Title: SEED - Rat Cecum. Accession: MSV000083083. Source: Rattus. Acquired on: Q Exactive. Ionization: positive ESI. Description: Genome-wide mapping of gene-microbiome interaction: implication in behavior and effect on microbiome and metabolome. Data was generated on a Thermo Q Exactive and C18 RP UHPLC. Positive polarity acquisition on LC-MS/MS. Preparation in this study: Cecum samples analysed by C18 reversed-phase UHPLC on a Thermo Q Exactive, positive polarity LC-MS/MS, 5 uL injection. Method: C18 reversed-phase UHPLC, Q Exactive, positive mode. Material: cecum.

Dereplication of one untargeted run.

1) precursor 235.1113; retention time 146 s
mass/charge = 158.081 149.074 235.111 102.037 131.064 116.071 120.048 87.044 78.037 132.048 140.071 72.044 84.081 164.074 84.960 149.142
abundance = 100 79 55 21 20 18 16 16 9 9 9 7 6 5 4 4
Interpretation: C9H19N2O3S+; most likely C9H18N2O3S as [M+H]+. No structure assigned.
Possible structures for C9H18N2O3S [M+H]+ (probability): 13% CC(O)CC(=O)NCCC(=O)NCCS (in silico); 87% none of these
Peaks: m/z 72.044 C3H6NO+ loss of C6H13NO2S; m/z 78.037 C2H8NS+ loss of C7H11NO3; m/z 84.081 C5H10N+ loss of C4H9NO3S; m/z 87.044 C4H7O2+ loss of C5H12N2OS; m/z 102.037 C4H8NS+ loss of C5H11NO3; m/z 116.071 C5H10NO2+ loss of C4H9NOS; m/z 120.048 C4H10NOS+ loss of C5H9NO2; m/z 131.064 C5H11N2S+ loss of C4H8O3; m/z 132.048 C5H10NOS+ loss of C4H9NO2; m/z 140.071 C7H10NO2+ loss of C2H9NOS; m/z 149.074 C5H13N2OS+ loss of C4H6O2; m/z 158.081 C7H12NO3+ loss of C2H7NS; m/z 164.074 C6H14NO2S+ loss of C3H5NO; m/z 235.111 C9H19N2O3S+ precursor

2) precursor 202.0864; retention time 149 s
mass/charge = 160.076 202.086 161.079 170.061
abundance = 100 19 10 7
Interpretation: Ion formula C12H12NO2+; adduct and structure open. Likely class: Indoles and derivatives.
Peaks: m/z 160.076 C10H10NO+ loss of C2H2O; m/z 170.061 C11H8NO+ loss of CH4O; m/z 202.086 C12H12NO2+ precursor

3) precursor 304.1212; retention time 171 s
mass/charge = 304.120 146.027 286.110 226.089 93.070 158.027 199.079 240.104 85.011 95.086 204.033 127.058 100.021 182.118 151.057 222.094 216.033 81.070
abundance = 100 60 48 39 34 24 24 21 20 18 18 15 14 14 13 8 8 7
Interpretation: Ion formula C13H22NO5S+; adduct and structure open. Likely class: Carboxylic acids and derivatives.
Peaks: m/z 81.070 C6H9+; m/z 85.011 C4H5S+; m/z 93.070 C7H9+; m/z 95.086 C7H11+; m/z 100.021 C4H6NS+; m/z 127.058 C7H11S+ loss of C6H11NO5; m/z 146.027 C5H8NO2S+ loss of C8H14O3; m/z 151.057 C9H11S+ loss of C4H11NO5; m/z 158.027 C6H8NO2S+ loss of C7H14O3; m/z 182.118 C10H16NO2+ loss of C3H6O3S; m/z 199.079 C10H15O2S+ loss of C3H7NO3; m/z 204.033 C7H10NO4S+ loss of C6H12O; m/z 216.033 C8H10NO4S+ loss of C5H12O; m/z 222.094 C12H16NOS+ loss of CH6O4; m/z 226.089 C11H16NO2S+ loss of C2H6O3; m/z 240.104 C12H18NO2S+ loss of CH2O2 + H2O; m/z 286.110 C13H20NO4S+ loss of H2O; m/z 304.120 C13H22NO5S+ precursor

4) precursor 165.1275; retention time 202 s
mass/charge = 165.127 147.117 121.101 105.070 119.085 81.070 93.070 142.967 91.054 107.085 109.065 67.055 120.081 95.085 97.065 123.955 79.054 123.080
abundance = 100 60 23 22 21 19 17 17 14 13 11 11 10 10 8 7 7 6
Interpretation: Level 4: C11H17O+.
Peaks: m/z 67.055 C5H7+ loss of C6H10O; m/z 79.054 C6H7+ loss of C5H10O; m/z 81.070 C6H9+ loss of C5H8O; m/z 91.054 C7H7+ loss of C4H10O; m/z 93.070 C7H9+ loss of C4H8O; m/z 95.085 C7H11+ loss of C4H6O; m/z 97.065 C6H9O+ loss of C5H8; m/z 105.070 C8H9+ loss of C3H8O; m/z 107.085 C8H11+ loss of C3H6O; m/z 109.065 C7H9O+ loss of C4H8; m/z 119.085 C9H11+ loss of C2H6O; m/z 121.101 C9H13+ loss of C2H4O; m/z 123.080 C8H11O+ loss of C3H6; m/z 147.117 C11H15+ loss of H2O; m/z 165.127 C11H17O+ precursor

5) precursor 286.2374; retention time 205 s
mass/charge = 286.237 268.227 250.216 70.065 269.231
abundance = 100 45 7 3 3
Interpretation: C16H32NO3+; most likely C16H31NO3 as [M+H]+. No structure assigned.
Possible structures for C16H31NO3 [M+H]+ (probability): 14% CC1NC(CCCCCCCCCC(=O)O)CCC1O (in silico); 86% none of these
Peaks: m/z 70.065 C4H8N+; m/z 250.216 C16H28NO+ loss of 2 H2O; m/z 268.227 C16H30NO2+ loss of H2O; m/z 286.237 C16H32NO3+ precursor

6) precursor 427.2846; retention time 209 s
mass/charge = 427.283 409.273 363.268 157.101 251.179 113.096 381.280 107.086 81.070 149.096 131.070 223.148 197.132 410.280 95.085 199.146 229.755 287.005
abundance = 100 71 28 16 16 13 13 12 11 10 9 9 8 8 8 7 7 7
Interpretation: Ion formula C27H39O4+; adduct and structure open. Likely class: Steroids and steroid derivatives.
Peaks: m/z 81.070 C6H9+; m/z 95.085 C7H11+; m/z 107.086 C8H11+; m/z 113.096 C7H13O+; m/z 131.070 C6H11O3+; m/z 149.096 C10H13O+; m/z 157.101 C12H13+; m/z 197.132 C15H17+; m/z 223.148 C17H19+; m/z 251.179 C19H23+ loss of C8H16O4; m/z 363.268 C26H35O+ loss of CH2O2 + H2O; m/z 381.280 C26H37O2+ loss of CH2O2; m/z 409.273 C27H37O3+ loss of H2O; m/z 410.280 C27H38O3+•; m/z 427.283 C27H39O4+ precursor

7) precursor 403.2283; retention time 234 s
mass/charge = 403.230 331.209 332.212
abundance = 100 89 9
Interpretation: C18H36NaO8+; most likely C18H36O8 as [M+Na]+. No structure assigned. Likely class: Carboxylic acids and derivatives.
Possible structures for C18H36O8 [M+Na]+ (probability): 30% CCC(C)COCCOCCOCCOCCOCCOCCC(=O)O; 30% CCCCCOCCOCCOCCOCCOCCOCCC(=O)O; 40% none of these
Peaks: m/z 331.209 C15H32NaO6+ loss of C3H4O2; m/z 403.230 C18H36NaO8+ precursor

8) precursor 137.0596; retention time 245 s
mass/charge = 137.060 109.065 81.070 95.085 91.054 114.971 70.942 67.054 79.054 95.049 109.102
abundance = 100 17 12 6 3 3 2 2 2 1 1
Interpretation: Ion formula C8H9O2+; adduct and structure open.
Peaks: m/z 67.054 C5H7+ loss of C3H2O2; m/z 79.054 C6H7+ loss of C2H2O2; m/z 81.070 C6H9+ loss of C2O2; m/z 91.054 C7H7+ loss of CH2O2; m/z 95.049 C6H7O+ loss of C2H2O; m/z 109.065 C7H9O+ loss of CO; m/z 137.060 C8H9O2+ precursor

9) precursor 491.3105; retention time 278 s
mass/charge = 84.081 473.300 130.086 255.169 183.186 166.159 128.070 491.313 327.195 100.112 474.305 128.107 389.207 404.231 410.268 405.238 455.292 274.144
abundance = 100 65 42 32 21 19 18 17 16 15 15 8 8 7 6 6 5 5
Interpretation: Tentative composition C27H43N2O6+.
Peaks: m/z 84.081 C5H10N+; m/z 100.112 C6H14N+; m/z 128.070 C6H10NO2+; m/z 128.107 C7H14NO+; m/z 130.086 C6H12NO2+; m/z 166.159 C11H20N+; m/z 183.186 C11H23N2+; m/z 255.169 C13H23N2O3+; m/z 274.144 C16H20NO3+; m/z 327.195 C21H27O3+ loss of C6H16N2O3; m/z 389.207 C21H29N2O5+ loss of C6H14O; m/z 405.238 C22H33N2O5+ loss of C5H10O; m/z 410.268 C26H36NO3+ loss of CH7NO3; m/z 473.300 C27H41N2O5+ loss of H2O; m/z 491.313 C27H43N2O6+ precursor

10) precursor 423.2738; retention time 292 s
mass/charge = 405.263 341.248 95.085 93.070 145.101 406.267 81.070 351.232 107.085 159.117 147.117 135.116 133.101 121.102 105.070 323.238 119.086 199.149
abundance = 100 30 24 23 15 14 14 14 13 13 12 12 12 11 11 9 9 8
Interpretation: C24H39O6+; most likely C24H38O6 as [M+H]+. No structure assigned.
Peaks: m/z 81.070 C6H9+; m/z 93.070 C7H9+; m/z 95.085 C7H11+; m/z 105.070 C8H9+; m/z 107.085 C8H11+; m/z 119.086 C9H11+; m/z 121.102 C9H13+; m/z 133.101 C10H13+; m/z 135.116 C10H15+; m/z 145.101 C11H13+; m/z 147.117 C11H15+; m/z 159.117 C12H15+; m/z 323.238 C23H31O+ loss of CH8O5; m/z 341.248 C23H33O2+ loss of CH6O4; m/z 351.232 C24H31O2+ loss of H8O4; m/z 405.263 C24H37O5+ loss of H2O

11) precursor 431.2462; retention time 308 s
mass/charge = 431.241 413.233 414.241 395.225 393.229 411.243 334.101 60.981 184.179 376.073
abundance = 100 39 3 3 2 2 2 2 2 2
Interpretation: Not annotated.

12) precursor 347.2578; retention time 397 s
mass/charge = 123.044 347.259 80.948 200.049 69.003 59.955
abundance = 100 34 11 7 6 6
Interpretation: Ion formula C22H35O3+; adduct and structure open.
Peaks: m/z 123.044 C7H7O2+; m/z 347.259 C22H35O3+ precursor
